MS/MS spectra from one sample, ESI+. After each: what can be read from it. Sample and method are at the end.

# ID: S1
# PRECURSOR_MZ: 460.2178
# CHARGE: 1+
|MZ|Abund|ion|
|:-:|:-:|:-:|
|97.1013|37.33|C7H13+|
|115.1118|25.15|C7H15O+|
|149.0235|100.00|C8H5O3+|
|167.0340|34.33|C8H7O4+|
|263.1283|4.03|C15H19O4+|
Call: Ion C21H34NO10+, likely [M+NH4]+ of C21H30O10; structure open. Class: Organooxygen compounds. Observed at 3.0 min.

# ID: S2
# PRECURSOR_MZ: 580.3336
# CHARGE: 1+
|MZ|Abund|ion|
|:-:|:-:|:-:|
|79.0546|8.08|C6H7+|
|81.0701|43.09|C6H9+|
|85.0649|9.84|C5H9O+|
|91.0543|7.83|C7H7+|
|93.0700|62.70|C7H9+|
|95.0854|68.51|C7H11+|
|105.0700|59.52|C8H9+|
|107.0857|53.08|C8H11+|
|109.1013|100.00|C8H13+|
|111.0806|9.78|C7H11O+|
|119.0855|37.60|C9H11+|
|121.1013|40.33|C9H13+|
|123.1167|16.89|C9H15+|
|133.1013|24.18|C10H13+|
|135.1169|46.14|C10H15+|
|145.0493|5.26|C6H9O4+|
|147.1167|73.58|C11H15+|
|161.1325|23.63|C12H17+|
|163.0388|8.56|C9H7O3+|
|165.1276|4.88|C11H17O+|
|167.9813|4.42||
|175.1484|6.63|C13H19+|
|177.0550|21.30|C10H9O3+|
|178.0577|6.71||
|203.1796|97.46|C15H23+|
|221.1901|6.60|C15H25O+|
|243.0180|4.21||
|452.5503|4.72||
|523.1249|4.57||
|523.4420|4.80||
Call: Ion C27H50NO12+, likely [M+NH4]+ of C27H46O12; structure open. Class: Prenol lipids. Observed at 2.9 min.

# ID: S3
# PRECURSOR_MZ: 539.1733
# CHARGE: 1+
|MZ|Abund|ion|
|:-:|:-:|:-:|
|185.0422|4.27|C6H10NaO5+|
|229.1196|9.91|C13H18NaO2+|
|273.1092|23.28|C14H18NaO4+|
|333.1304|23.69|C16H22NaO6+|
|377.1209|100.00|C17H22NaO8+|
|391.1767|3.45||
|539.1703|43.55|precursor|
Call: Ion C23H32NaO13+, likely [M+Na]+ of C23H32O13; structure open. Observed at 2.9 min.

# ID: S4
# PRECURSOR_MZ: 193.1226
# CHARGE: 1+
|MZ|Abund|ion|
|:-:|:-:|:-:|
|91.0542|10.25|C7H7+|
|93.0701|12.17|C7H9+|
|105.0699|71.14|C8H9+ (C4H8O2 lost)|
|107.0856|2.57||
|119.0855|32.79|C9H11+ (C3H6O2 lost)|
|133.1012|100.00|C10H13+ (C2H4O2 lost)|
|147.1169|80.13|C11H15+ (CH2O2 lost)|
|151.1117|2.69||
|175.1115|7.17|C12H15O+ (H2O lost)|
|193.1223|14.62|precursor|
Call: The ion is C12H17O2+. Observed at 3.0 min.

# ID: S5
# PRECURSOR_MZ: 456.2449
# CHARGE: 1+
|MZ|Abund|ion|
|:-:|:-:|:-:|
|81.0338|4.10|C5H5O+|
|85.0286|100.00|C4H5O2+|
|87.0442|5.67|C4H7O2+|
|91.0391|3.86||
|97.0285|87.11|C5H5O2+|
|99.0442|4.97|C5H7O2+|
|99.1169|8.17|C7H15+|
|103.0386|6.62|C4H7O3+|
|109.0285|9.20|C6H5O2+|
|115.0390|60.01|C5H7O3+|
|127.0390|47.71|C6H7O3+|
|127.1118|4.77|C8H15O+|
|133.0496|56.01|C5H9O4+|
|144.0657|8.48||
|145.0497|67.04|C6H9O4+|
|145.1224|10.93|C8H17O2+|
|150.0760|7.34|C5H12NO4+|
|162.0769|5.72|C6H12NO4+|
|163.0605|8.70|C6H11O5+|
|180.0868|6.03|C6H14NO5+|
|193.0497|5.21|C10H9O4+|
|199.0601|4.26|C9H11O5+|
|223.0604|7.52|C11H11O5+|
|241.0710|12.23|C11H13O6+|
|259.0818|8.66||
|259.1530|5.87||
|289.1642|9.03|C14H25O6+|
|294.1188|3.62||
|447.3468|5.77||
Call: Ion C19H38NO11+, likely [M+NH4]+ of C19H34O11; structure open. Observed at 2.8 min.

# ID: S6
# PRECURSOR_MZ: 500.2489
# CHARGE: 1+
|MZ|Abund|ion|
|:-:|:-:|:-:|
|81.0337|2.89||
|83.0859|11.87|C6H11+|
|85.0282|6.98|C4H5O2+|
|97.0283|4.09|C5H5O2+|
|97.1014|24.51|C7H13+|
|98.1301|2.90||
|107.0863|3.96||
|109.1013|12.87|C8H13+|
|121.1016|5.69|C9H13+|
|123.1169|16.58|C9H15+|
|135.0441|26.73|C8H7O2+|
|137.0602|2.97||
|163.0391|100.00|C9H7O3+|
|171.1743|48.44|C11H23O+|
|175.0757|31.10|C11H11O2+|
|181.0498|62.79|C9H9O4+|
|189.1853|5.97|C11H25O2+|
|193.0882|3.82||
|210.7726|3.11||
|215.1068|4.09|C14H15O2+|
|221.0809|93.41|C12H13O4+|
|257.1533|30.81|C17H21O2+|
|285.1483|34.99||
|295.0323|3.41||
|303.1586|24.56|C18H23O4+|
|310.0292|3.60||
|421.7333|4.19||
|497.9955|3.89||
Call: Ion C24H38NO10+, likely [M+NH4]+ of C24H34O10; structure open. Observed at 2.9 min.

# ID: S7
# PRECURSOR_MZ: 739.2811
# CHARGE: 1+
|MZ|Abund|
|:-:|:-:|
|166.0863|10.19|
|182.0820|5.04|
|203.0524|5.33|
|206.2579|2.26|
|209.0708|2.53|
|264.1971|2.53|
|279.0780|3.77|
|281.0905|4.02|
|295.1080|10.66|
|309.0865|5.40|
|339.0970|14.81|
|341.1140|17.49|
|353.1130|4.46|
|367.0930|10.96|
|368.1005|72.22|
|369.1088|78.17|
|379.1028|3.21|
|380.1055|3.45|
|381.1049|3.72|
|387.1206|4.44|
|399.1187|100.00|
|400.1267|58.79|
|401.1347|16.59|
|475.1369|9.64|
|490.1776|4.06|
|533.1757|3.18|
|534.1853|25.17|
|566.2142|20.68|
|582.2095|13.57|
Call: No confident match or formula. Observed at 2.9 min.

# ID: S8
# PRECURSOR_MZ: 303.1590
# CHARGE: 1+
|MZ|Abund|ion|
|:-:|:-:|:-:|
|95.0856|5.65|C7H11+|
|107.0491|3.85||
|109.1012|8.86|C8H13+|
|121.1015|7.79|C9H13+|
|123.1167|7.04|C9H15+|
|135.0440|41.75|C8H7O2+|
|137.0598|7.45|C8H9O2+|
|149.0596|2.13||
|153.0553|7.73|C8H9O3+|
|163.0392|100.00|C9H7O3+|
|175.0751|2.27||
|181.0497|45.02|C9H9O4+|
|201.0913|4.08|C13H13O2+|
|215.0709|2.41||
|219.0665|2.26||
|229.0861|2.11||
|233.0805|2.17||
|257.1537|19.74|C17H21O2+ (CH2O2 lost)|
|285.1482|15.36|C18H21O3+ (H2O lost)|
|303.1583|8.39|precursor|
Call: The ion is C18H23O4+. Observed at 2.9 min.

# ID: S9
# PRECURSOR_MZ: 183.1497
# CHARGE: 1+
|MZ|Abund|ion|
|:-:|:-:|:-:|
|85.0648|10.56|C5H9O+ (C5H10N2 lost)|
|90.9479|5.33||
|100.0757|15.32|C5H10NO+ (C5H9N lost)|
|113.9638|35.89||
|131.9744|11.34||
|141.9586|10.06||
|156.1384|100.00|C9H18NO+ (HCN lost)|
|159.9692|10.31||
|183.1482|11.50|precursor|
Call: Ion C10H19N2O+, likely [M+H]+ of C10H18N2O; structure open. Observed at 2.8 min.

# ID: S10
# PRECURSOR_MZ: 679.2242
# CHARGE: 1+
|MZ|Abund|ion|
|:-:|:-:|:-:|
|81.0337|4.03|C5H5O+|
|85.0287|2.84||
|85.0650|4.03|C5H9O+|
|97.0285|2.94||
|109.0286|3.94||
|127.0390|4.28|C6H7O3+|
|229.1073|5.44|C11H17O5+|
|271.0604|5.77|C15H11O5+|
|283.0599|49.46|C16H11O5+|
|295.0606|5.20|C17H11O5+|
|309.0747|8.34|C18H13O5+|
|313.0703|100.00|C17H13O6+|
|323.0916|6.52|C19H15O5+|
|337.0705|40.55|C19H13O6+|
|349.0712|6.02|C20H13O6+|
|351.0868|2.93||
|361.0712|6.54|C21H13O6+|
|367.0815|17.60|C20H15O7+|
|373.1397|2.23||
|379.0816|14.70|C21H15O7+|
|397.0922|13.18|C21H17O8+|
|415.1026|18.93|C21H19O9+|
|433.1129|19.78|C21H21O10+|
Call: Ion C32H39O16+, likely [M+H]+ of C32H38O16; structure open. Observed at 2.9 min.

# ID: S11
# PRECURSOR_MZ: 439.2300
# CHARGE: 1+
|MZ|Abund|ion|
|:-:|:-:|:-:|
|86.0265|1.46||
|103.1121|1.43|C6H15O+|
|128.1210|1.31||
|168.1977|1.49||
|187.9901|1.63||
|191.1048|5.05|C10H16NaO2+|
|201.0370|2.03|C6H10NaO6+|
|203.0527|15.16|C6H12NaO6+|
|259.1662|5.81|C15H24NaO2+|
|261.1825|11.08|C15H26NaO2+|
|277.1416|6.72|C14H22NaO4+|
|421.3914|1.55||
|439.2325|100.00|precursor|
Call: Ion C21H36NaO8+, likely [M+Na]+ of C21H36O8; structure open. Class: Prenol lipids. Observed at 2.9 min.

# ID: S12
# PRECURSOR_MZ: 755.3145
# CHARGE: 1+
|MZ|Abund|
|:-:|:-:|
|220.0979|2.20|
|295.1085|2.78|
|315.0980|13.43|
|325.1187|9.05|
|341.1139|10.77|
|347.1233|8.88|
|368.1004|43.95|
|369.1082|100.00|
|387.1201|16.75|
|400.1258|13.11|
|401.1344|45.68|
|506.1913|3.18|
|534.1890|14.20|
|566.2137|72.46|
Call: No confident match or formula. Observed at 2.9 min.

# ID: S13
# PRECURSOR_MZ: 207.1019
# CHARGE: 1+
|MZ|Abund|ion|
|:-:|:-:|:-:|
|79.0545|3.19||
|91.0544|13.43|C7H7+|
|93.0698|3.52||
|99.0439|5.09|C5H7O2+|
|104.0530|2.89||
|105.0699|27.95|C8H9+|
|107.0492|5.81|C7H7O+|
|109.0653|3.33||
|117.0707|4.04|C9H9+ (C3H6O3 lost)|
|119.0855|20.67|C9H11+ (C3H4O3 lost)|
|121.0644|4.10|C8H9O+ (C4H6O2 lost)|
|128.0621|4.13||
|129.0704|4.63|C10H9+ (C2H6O3 lost)|
|133.1013|28.08|C10H13+ (C2H2O3 lost)|
|137.0962|12.77|C9H13O+ (C3H2O2 lost)|
|143.0156|3.46||
|143.0857|22.35|C11H11+ (CH2O2 + H2O lost)|
|147.0804|31.62|C10H11O+ (C2H4O2 lost)|
|149.0164|2.83||
|161.0963|100.00|C11H13O+ (CH2O2 lost)|
|161.1326|2.81||
|165.0914|7.12|C10H13O2+ (C2H2O lost)|
|175.0391|4.07||
|189.0910|15.94|C12H13O2+ (H2O lost)|
|207.1016|6.21|precursor|
Call: The ion is C12H15O3+. Observed at 3.0 min.

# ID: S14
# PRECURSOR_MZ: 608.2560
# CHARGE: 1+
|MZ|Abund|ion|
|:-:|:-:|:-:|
|77.9847|2.63||
|97.0647|6.69|C6H9O+|
|105.0698|18.14|C8H9+|
|110.0602|2.87||
|117.8889|3.18||
|121.0649|26.98|C8H9O+|
|133.0648|22.97|C9H9O+|
|145.1010|26.15|C11H13+|
|159.0807|6.91|C11H11O+|
|159.1171|14.37|C12H15+|
|169.1015|3.82||
|173.0963|86.08|C12H13O+|
|187.1116|50.49|C13H15O+|
|191.1071|3.52||
|196.0564|3.77||
|197.0968|14.17|C14H13O+|
|205.1219|22.97|C13H17O2+|
|215.1071|100.00|C14H15O2+|
|233.1172|75.10|C14H17O3+|
|337.1275|20.80|C17H21O7+|
|355.1396|12.38|C17H23O8+|
|424.2275|3.35||
|429.3127|3.39||
|499.1795|15.56|C23H31O12+|
|507.6527|3.77||
Call: Best ion formula, uncertain: C26H42NO15+. Observed at 3.0 min.

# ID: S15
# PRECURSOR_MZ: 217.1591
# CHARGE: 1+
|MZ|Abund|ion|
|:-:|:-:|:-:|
|79.0544|33.35|C6H7+|
|81.0700|13.45|C6H9+|
|91.0542|2.11||
|93.0699|11.74|C7H9+|
|95.0857|6.27|C7H11+|
|105.0701|12.65|C8H9+|
|107.0492|72.95|C7H7O+|
|107.0855|32.08|C8H11+|
|109.1012|15.22|C8H13+|
|111.0794|1.52||
|112.1121|3.11||
|119.0856|6.87|C9H11+ (C6H10O lost)|
|121.1011|8.94|C9H13+ (C6H8O lost)|
|123.0807|2.81||
|125.0961|2.01||
|131.0854|1.81||
|133.1012|47.09|C10H13+ (C5H8O lost)|
|135.1168|6.79|C10H15+ (C5H6O lost)|
|137.0963|34.28|C9H13O+ (C6H8 lost)|
|143.0855|2.41||
|147.1167|3.76|C11H15+ (C4H6O lost)|
|157.1017|3.64|C12H13+ (C3H8O lost)|
|159.1168|7.18|C12H15+ (C3H6O lost)|
|161.0963|34.96|C11H13O+ (C4H8 lost)|
|167.1716|1.68||
|173.1332|3.07|C13H17+ (C2H4O lost)|
|175.1120|3.57|C12H15O+ (C3H6 lost)|
|175.1483|13.29|C13H19+ (C2H2O lost)|
|189.1635|3.96|C14H21+ (CO lost)|
|199.1489|19.06|C15H19+ (H2O lost)|
|217.1590|100.00|precursor|
Call: The ion is C15H21O+. Observed at 3.0 min.

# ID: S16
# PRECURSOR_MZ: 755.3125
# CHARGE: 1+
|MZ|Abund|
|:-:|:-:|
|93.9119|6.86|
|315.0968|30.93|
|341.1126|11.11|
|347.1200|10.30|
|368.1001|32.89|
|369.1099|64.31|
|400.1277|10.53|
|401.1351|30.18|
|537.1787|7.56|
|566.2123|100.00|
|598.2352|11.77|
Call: Unassigned. Observed at 3.0 min.

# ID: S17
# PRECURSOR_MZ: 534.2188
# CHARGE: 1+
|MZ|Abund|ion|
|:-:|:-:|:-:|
|79.0546|2.90||
|93.0701|4.33|C7H9+|
|97.0648|7.56|C6H9O+|
|99.0442|3.44||
|105.0699|19.13|C8H9+|
|107.0489|5.29|C7H7O+|
|121.0649|24.10|C8H9O+|
|125.0597|8.34|C7H9O2+|
|131.0854|3.96||
|133.0648|25.68|C9H9O+|
|133.1011|2.42||
|143.0703|7.64|C7H11O3+|
|145.0649|4.28|C10H9O+|
|145.1012|35.33|C11H13+|
|155.0855|2.56||
|158.0723|3.48||
|159.0808|9.47|C11H11O+|
|159.1169|14.73|C12H15+|
|161.0963|4.14|C11H13O+|
|169.1012|6.78|C13H13+|
|173.0962|98.39|C12H13O+|
|179.0856|3.08||
|187.1118|51.07|C13H15O+|
|197.0962|18.77|C14H13O+|
|205.1224|19.01|C13H17O2+|
|215.1069|100.00|C14H15O2+|
|233.1174|66.16|C14H17O3+|
|337.1282|11.54|C17H21O7+|
|355.1392|5.93|C17H23O8+|
|499.1797|8.10|C23H31O12+ (H2O + NH3 lost)|
Call: Ion C23H36NO13+, likely [M+NH4]+ of C23H32O13; structure open. Observed at 2.9 min.

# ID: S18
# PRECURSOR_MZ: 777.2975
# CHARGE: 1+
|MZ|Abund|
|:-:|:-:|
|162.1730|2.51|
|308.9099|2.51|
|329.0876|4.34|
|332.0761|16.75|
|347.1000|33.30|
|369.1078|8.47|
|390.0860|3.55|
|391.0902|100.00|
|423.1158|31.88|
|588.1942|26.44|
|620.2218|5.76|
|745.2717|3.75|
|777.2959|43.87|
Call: Unassigned. Observed at 2.9 min.

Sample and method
Sample origin: Cucumis melo
Mass spectrometer: q-exactive
Study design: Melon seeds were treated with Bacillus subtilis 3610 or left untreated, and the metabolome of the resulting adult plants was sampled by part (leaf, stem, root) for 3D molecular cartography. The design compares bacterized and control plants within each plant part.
Treatment: seed bacterization with Bacillus subtilis 3610
Time: 45 days plant
Material: stem
Title: Bacterized plants 2 - control and 3610
Accession: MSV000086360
